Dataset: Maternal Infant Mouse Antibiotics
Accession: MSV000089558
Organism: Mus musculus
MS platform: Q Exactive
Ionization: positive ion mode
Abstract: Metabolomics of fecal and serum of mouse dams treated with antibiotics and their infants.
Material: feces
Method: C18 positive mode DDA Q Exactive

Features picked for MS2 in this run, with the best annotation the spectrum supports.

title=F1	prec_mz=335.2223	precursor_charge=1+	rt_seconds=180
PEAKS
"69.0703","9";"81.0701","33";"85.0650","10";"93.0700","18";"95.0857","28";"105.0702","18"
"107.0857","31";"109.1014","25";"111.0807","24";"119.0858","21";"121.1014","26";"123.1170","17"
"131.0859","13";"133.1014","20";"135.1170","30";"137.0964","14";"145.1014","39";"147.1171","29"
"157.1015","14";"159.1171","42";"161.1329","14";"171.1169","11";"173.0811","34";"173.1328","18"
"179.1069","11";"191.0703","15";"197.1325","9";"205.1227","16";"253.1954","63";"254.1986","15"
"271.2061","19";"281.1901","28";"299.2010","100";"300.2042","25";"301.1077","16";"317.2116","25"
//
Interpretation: Ion formula C20H31O4+; adduct and structure open.

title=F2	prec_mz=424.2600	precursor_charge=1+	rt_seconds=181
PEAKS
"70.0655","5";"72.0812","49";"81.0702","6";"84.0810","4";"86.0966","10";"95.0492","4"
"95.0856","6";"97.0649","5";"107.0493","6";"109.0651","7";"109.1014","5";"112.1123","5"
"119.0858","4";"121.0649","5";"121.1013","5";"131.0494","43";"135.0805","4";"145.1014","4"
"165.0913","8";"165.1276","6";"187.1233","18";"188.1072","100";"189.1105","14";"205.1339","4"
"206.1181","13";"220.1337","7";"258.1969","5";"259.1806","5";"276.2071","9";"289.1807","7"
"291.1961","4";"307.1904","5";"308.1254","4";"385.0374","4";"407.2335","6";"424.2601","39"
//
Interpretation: Fragment formulas: 188.1072 C12H14NO+, 72.0812 C4H10N+. Likely formula C25H33N3O3 ([M+H]+, ion C25H34N3O3+).

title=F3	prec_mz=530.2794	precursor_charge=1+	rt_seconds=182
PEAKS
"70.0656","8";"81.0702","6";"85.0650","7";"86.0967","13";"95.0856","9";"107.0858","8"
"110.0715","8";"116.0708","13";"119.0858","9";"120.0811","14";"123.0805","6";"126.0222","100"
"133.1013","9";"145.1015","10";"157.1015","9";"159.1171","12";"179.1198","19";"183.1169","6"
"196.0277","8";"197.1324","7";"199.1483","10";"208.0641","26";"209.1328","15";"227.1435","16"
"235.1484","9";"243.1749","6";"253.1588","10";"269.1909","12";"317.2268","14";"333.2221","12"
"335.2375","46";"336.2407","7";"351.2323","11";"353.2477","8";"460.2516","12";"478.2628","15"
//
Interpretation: Assigned ions: 335.2375 C24H31O+, 126.0222 C2H8NO3S+. Ion formula C26H44NO8S+; adduct and structure open.
Ranked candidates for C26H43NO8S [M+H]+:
  CC(C=CC(=O)NCCS(=O)(=O)O)C1CCC2C3C(O)C(O)C4CC(O)CCC4(C)C3CC(O)C12C (14%)
  something else (86%)

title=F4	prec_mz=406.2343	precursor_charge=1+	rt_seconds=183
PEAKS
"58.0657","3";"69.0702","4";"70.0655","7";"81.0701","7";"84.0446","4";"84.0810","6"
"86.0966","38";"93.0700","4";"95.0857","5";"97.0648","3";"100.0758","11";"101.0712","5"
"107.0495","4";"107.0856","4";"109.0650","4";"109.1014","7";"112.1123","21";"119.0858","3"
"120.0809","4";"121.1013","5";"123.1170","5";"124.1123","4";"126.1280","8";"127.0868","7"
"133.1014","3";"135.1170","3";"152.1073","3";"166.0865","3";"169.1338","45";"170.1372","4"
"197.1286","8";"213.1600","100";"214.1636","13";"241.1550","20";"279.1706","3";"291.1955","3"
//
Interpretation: Assigned ions: 213.1600 C11H21N2O2+, 169.1338 C9H17N2O+. Likely formula C21H31N3O5 ([M+H]+, ion C21H32N3O5+).

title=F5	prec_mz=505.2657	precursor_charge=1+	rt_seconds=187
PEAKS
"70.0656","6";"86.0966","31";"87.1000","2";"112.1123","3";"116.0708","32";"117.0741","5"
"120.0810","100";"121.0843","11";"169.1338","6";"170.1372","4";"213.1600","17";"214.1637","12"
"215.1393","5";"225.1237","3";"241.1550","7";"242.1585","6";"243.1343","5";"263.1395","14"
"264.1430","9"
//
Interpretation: Peaks explained: 213.1600 C11H21N2O2+, 120.0810 C8H10N+, 116.0708 C5H10NO2+, 86.0966 C5H12N+. Ion formula C25H37N4O7+; adduct and structure open.

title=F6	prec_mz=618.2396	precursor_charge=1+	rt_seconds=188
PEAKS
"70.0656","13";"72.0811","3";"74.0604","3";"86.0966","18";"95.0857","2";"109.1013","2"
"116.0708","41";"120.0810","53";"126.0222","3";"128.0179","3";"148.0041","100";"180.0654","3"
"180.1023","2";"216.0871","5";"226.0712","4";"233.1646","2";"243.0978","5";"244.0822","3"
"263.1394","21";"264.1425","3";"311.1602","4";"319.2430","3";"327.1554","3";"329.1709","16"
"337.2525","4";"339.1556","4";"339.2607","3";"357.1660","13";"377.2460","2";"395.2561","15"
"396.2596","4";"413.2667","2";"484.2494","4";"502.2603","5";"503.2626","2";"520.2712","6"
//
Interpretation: Peaks explained: 120.0810 C8H10N+, 116.0708 C5H10NO2+, 86.0966 C5H12N+. Likely formula C26H45NO10S2 ([M+Na]+, ion C26H45NNaO10S2+).

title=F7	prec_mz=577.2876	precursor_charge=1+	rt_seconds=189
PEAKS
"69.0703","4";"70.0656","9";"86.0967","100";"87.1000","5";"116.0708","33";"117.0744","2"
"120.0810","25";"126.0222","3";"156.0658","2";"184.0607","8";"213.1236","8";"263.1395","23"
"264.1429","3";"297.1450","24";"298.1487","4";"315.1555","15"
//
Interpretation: Peaks explained: 116.0708 C5H10NO2+, 86.0967 C5H12N+. Ion formula C28H41N4O9+; adduct and structure open. Class: Carboxylic acids and derivatives.

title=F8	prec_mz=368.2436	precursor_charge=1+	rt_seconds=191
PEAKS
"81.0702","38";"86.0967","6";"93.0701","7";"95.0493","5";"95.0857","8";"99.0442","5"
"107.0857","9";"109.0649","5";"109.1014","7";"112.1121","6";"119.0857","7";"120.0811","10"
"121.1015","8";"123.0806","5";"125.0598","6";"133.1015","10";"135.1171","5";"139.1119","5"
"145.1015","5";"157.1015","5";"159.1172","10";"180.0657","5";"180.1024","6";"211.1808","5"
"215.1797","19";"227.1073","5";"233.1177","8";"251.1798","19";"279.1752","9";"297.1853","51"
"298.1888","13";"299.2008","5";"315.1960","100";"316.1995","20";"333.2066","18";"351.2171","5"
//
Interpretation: Assigned ions: 315.1960 C20H27O3+, 297.1853 C20H25O2+, 251.1798 C19H23+, 81.0702 C6H9+. Likely formula C20H30O5 ([M+NH4]+, ion C20H34NO5+).

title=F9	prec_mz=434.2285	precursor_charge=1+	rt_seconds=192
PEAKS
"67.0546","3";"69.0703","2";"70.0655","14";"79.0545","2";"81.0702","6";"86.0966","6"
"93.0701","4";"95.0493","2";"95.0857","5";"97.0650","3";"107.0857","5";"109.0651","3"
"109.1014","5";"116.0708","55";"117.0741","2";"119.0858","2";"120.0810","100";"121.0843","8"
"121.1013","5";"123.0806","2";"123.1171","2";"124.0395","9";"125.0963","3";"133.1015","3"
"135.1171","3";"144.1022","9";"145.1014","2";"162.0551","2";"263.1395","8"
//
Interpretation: Main product ions: 120.0810 C8H10N+, 116.0708 C5H10NO2+, 70.0655 C4H8N+. Likely formula C22H31N3O6 ([M+H]+, ion C22H32N3O6+).

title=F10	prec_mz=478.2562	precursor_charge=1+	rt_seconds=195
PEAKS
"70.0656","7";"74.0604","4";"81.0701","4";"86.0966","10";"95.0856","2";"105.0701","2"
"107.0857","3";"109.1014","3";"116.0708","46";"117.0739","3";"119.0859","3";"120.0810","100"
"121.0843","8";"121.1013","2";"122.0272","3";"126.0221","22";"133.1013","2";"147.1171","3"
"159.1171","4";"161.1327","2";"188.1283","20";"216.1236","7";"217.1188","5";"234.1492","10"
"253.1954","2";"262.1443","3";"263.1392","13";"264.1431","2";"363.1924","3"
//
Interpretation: Assigned ions: 188.1283 C9H18NO3+, 120.0810 C8H10N+, 116.0708 C5H10NO2+. Likely formula C24H35N3O7 ([M+H]+, ion C24H36N3O7+).

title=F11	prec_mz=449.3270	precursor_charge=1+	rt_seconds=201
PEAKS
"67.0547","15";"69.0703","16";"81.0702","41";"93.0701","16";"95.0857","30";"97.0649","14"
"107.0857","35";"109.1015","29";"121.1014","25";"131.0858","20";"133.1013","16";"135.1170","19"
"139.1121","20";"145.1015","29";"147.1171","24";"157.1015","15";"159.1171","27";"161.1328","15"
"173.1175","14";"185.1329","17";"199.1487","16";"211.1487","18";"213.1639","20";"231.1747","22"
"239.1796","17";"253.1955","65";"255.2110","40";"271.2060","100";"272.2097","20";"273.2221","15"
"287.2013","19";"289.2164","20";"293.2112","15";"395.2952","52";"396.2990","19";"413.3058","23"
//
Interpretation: Main product ions: 395.2952 C27H39O2+, 271.2060 C19H27O+, 255.2110 C19H27+, 107.0857 C8H11+, 95.0857 C7H11+, 81.0702 C6H9+. Ion formula C27H45O5+; adduct and structure open.
Ranked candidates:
  CC(CCC(O)C(C)C1C(O)CC2C3C(O)CC4CC(O)CCC4(C)C3CCC21C)C(=O)O as [M+H-H2O]+ (17%)
  CC(CCC(O)C(C)C1CCC2C3C(O)CC4CC(O)CCC4(C)C3CC(O)C12C)C(=O)O as [M+H-H2O]+ (9%)
  CC1CCC(C(C)C2CCC3C4C(O)CC5CC(O)CCC5(C)C4CC(O)C23C)OC1=O as [M+H]+ (3%)
  CC(CCC(O)C(C)C(=O)O)C1C(O)CC2C3C(O)CC4CC(O)CCC4(C)C3CCC21C as [M+H-H2O]+ (3%)
  something else (68%)

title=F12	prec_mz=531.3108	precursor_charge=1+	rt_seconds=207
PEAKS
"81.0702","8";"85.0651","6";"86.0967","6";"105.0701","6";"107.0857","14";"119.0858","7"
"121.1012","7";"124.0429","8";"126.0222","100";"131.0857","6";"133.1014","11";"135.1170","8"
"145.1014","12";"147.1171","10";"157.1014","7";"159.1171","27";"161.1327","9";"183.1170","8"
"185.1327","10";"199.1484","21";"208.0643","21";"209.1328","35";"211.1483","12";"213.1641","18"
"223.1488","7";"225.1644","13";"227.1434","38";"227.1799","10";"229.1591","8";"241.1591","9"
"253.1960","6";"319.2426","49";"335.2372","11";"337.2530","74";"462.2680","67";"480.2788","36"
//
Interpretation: Fragments: 227.1434 C16H19O+, 199.1484 C15H19+, 159.1171 C12H15+, 126.0222 C2H8NO3S+. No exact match. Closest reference: Taurocholic acid, CC(CCC(O)=NCCS(=O)(=O)O)C1CCC2C3C(O)CC4CC(O)CCC4(C)C3CC(O)C12C ([M+NH4]+ 533.3255), shifted by -2.0157 (-H2). (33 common, 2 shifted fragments) Likely C26H43NO7S, observed as [M+NH4]+. Likely change: two fewer hydrogens (one more ring or double bond). Treat the relationship as a lead only.

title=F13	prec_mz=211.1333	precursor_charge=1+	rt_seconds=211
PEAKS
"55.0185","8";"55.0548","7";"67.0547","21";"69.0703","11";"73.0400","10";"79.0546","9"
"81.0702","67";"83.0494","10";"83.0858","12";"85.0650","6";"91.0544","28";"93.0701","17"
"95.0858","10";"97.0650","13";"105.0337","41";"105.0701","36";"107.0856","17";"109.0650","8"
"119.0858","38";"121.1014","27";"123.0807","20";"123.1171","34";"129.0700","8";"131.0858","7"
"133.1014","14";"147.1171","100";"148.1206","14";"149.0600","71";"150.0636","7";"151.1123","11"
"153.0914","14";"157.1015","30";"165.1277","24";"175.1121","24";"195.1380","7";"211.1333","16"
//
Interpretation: Peaks explained: 147.1171 C11H15+, 119.0858 C9H11+, 105.0701 C8H9+, 81.0702 C6H9+. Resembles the [M+H]+ spectrum of FA 12:2;O2 (m/z 229.1434); the precursor differs by -H2O. (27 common, 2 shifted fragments) That gives C12H19O3+. The link is tentative.

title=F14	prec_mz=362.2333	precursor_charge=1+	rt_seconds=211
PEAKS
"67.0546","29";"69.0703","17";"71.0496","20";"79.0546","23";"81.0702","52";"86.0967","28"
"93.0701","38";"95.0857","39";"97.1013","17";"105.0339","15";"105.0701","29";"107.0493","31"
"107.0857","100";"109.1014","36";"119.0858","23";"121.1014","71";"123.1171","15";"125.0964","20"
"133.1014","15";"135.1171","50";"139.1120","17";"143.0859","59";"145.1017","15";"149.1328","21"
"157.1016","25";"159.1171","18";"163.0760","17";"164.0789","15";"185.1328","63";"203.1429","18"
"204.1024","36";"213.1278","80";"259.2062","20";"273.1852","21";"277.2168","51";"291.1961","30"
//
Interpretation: Fragment formulas: 213.1278 C15H17O+, 121.1014 C9H13+, 107.0857 C8H11+. Ion formula C21H32NO4+; adduct and structure open.

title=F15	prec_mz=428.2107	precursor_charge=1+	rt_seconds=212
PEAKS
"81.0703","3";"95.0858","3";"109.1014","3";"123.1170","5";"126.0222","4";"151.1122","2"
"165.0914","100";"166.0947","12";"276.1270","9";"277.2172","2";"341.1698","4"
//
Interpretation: Main product ions: 276.1270 C12H22NO4S+, 165.0914 C10H13O2+, 126.0222 C2H8NO3S+, 123.1170 C9H15+. Ion formula C21H34NO6S+; adduct and structure open.

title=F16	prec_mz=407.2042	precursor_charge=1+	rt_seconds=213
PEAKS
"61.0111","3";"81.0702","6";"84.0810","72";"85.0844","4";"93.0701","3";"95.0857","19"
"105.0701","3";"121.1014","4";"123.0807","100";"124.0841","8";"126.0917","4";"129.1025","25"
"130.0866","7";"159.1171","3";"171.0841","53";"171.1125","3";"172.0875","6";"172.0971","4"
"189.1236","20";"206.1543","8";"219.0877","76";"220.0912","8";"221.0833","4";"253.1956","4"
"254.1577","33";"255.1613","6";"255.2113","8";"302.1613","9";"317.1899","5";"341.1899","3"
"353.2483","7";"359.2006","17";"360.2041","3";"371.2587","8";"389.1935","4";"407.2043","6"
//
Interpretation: Peaks explained: 219.0877 C10H19OS2+, 171.0841 C9H15OS+, 123.0807 C8H11O+, 84.0810 C5H10N+. Likely formula C18H34N2O4S2 ([M+H]+, ion C18H35N2O4S2+).
Ranked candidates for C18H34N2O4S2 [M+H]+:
  CSCCC(CCCCC(=O)NCCCCC(NC(C)=O)C(=O)O)SC (in silico) (12%)
  something else (88%)

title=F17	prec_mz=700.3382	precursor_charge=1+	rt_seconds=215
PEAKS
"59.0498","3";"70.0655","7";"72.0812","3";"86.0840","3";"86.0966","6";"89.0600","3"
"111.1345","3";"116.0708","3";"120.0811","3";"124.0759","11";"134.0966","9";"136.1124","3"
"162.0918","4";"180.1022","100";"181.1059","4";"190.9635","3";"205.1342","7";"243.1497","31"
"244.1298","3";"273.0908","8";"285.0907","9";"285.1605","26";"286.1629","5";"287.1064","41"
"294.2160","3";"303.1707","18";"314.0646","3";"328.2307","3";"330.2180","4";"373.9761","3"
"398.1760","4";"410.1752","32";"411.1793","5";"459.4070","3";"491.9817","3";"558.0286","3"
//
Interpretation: Main product ions: 410.1752 C19H28N3O5S+, 303.1707 C17H23N2O3+, 243.1497 C15H19N2O+, 180.1022 C10H14NO2+, 134.0966 C9H12N+, 124.0759 C7H10NO+. Likely formula C35H49N5O8S ([M+H]+, ion C35H50N5O8S+).
Ranked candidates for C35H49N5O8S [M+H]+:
  CCC1=C(C)C(Cc2[nH]c(Cc3[nH]c(CC4NC(=O)C(C)=C4CC)c(C)c3CCC(=O)O)c(CCC(=O)NCCS(=O)(=O)O)c2C)NC1=O (in silico) (6%)
  CCC1=C(C)C(Cc2[nH]c(Cc3[nH]c(CC4NC(=O)C(C)=C4CC)c(C)c3CCC(=O)NCCS(=O)(=O)O)c(CCC(=O)O)c2C)NC1=O (in silico) (5%)
  something else (89%)

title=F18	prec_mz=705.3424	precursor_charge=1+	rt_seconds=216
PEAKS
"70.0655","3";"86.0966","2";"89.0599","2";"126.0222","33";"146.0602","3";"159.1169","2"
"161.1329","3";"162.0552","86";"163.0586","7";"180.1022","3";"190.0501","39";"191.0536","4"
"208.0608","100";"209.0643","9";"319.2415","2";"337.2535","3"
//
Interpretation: Not annotated.
